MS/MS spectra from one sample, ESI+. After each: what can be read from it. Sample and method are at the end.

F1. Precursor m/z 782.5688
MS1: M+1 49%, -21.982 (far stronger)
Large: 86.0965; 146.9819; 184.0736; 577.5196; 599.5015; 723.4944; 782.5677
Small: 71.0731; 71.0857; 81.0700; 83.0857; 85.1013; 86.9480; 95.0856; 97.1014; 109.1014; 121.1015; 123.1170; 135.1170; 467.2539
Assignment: [M+Na]+ of PC 34:1, C42H82NO8P. RT = 324 s Energy setting: 30.
Fragment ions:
  m/z 81.0700 C6H9+
  m/z 83.0857 C6H11+
  m/z 86.0965 C5H12N+
  m/z 95.0856 C7H11+
  m/z 109.1014 C8H13+
  m/z 146.9819 C2H5NaO4P+
  m/z 577.5196 C37H69O4+
  m/z 599.5015 C37H68NaO4+
  m/z 723.4944 C39H73NaO8P+ (C3H9N lost)
  m/z 782.5677 C42H82NNaO8P+ (precursor)

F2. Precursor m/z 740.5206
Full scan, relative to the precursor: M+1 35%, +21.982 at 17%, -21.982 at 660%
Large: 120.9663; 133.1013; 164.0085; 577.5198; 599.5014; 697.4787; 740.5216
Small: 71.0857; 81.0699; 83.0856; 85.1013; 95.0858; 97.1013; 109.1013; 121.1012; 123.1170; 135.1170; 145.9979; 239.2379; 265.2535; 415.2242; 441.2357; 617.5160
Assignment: Likely formula C39H76NO8P ([M+Na]+, ion C39H76NNaO8P+). Likely class: Glycerophospholipids. RT = 337 s Energy setting: 30.
Fragment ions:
  m/z 71.0857 C5H11+
  m/z 81.0699 C6H9+
  m/z 83.0856 C6H11+
  m/z 95.0858 C7H11+
  m/z 97.1013 C7H13+
  m/z 109.1013 C8H13+
  m/z 133.1013 C10H13+
  m/z 164.0085 C2H8NNaO4P+
  m/z 577.5198 C37H69O4+
  m/z 599.5014 C37H68NaO4+
  m/z 697.4787 C37H71NaO8P+ (C2H5N lost)
  m/z 740.5216 C39H76NNaO8P+ (precursor)

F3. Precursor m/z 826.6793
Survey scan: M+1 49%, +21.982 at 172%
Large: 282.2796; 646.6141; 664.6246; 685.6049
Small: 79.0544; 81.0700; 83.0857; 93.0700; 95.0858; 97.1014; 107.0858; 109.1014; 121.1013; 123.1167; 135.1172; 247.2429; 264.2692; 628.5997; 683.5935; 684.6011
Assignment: Likely formula C48H93NO10 ([M+H-H2O]+, ion C48H92NO9+). Likely class: Sphingolipids. RT = 396 s Energy setting: 30.
Fragment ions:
  m/z 79.0544 C6H7+
  m/z 81.0700 C6H9+
  m/z 83.0857 C6H11+
  m/z 93.0700 C7H9+
  m/z 95.0858 C7H11+
  m/z 97.1014 C7H13+
  m/z 109.1014 C8H13+
  m/z 121.1013 C9H13+
  m/z 135.1172 C10H15+
  m/z 264.2692 C18H34N+
  m/z 282.2796 C18H36NO+
  m/z 646.6141 C42H80NO3+
  m/z 664.6246 C42H82NO4+

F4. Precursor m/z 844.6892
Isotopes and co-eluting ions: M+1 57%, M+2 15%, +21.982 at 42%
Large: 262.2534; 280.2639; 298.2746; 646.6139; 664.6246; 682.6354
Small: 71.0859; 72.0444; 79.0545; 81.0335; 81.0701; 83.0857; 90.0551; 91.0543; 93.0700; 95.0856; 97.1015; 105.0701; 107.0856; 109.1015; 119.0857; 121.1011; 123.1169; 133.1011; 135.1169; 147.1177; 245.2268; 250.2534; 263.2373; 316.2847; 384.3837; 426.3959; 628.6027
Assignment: Likely formula C48H93NO10 ([M+H]+, ion C48H94NO10+). Likely class: Sphingolipids. RT = 405 s Energy setting: 30.
Fragment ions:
  m/z 81.0701 C6H9+
  m/z 83.0857 C6H11+
  m/z 95.0856 C7H11+
  m/z 119.0857 C9H11+
  m/z 245.2268 C18H29+
  m/z 262.2534 C18H32N+
  m/z 263.2373 C18H31O+
  m/z 280.2639 C18H34NO+
  m/z 298.2746 C18H36NO2+
  m/z 384.3837 C24H50NO2+
  m/z 646.6139 C42H80NO3+
  m/z 664.6246 C42H82NO4+
  m/z 682.6354 C42H84NO5+

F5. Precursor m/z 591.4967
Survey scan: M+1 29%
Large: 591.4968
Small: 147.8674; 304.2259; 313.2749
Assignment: Tentative composition C35H68NaO5+. RT = 406 s Energy setting: 30.
Fragment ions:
  m/z 313.2749 C19H37O3+
  m/z 591.4968 C35H68NaO5+ (precursor)

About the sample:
Sample origin: Arabidopsis thaliana
MS platform: Thermo Q Exactive HF hybrid Orbitrap
Run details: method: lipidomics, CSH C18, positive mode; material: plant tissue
Dataset: Arabidopsis Nit1 knockout metabolomics
Repository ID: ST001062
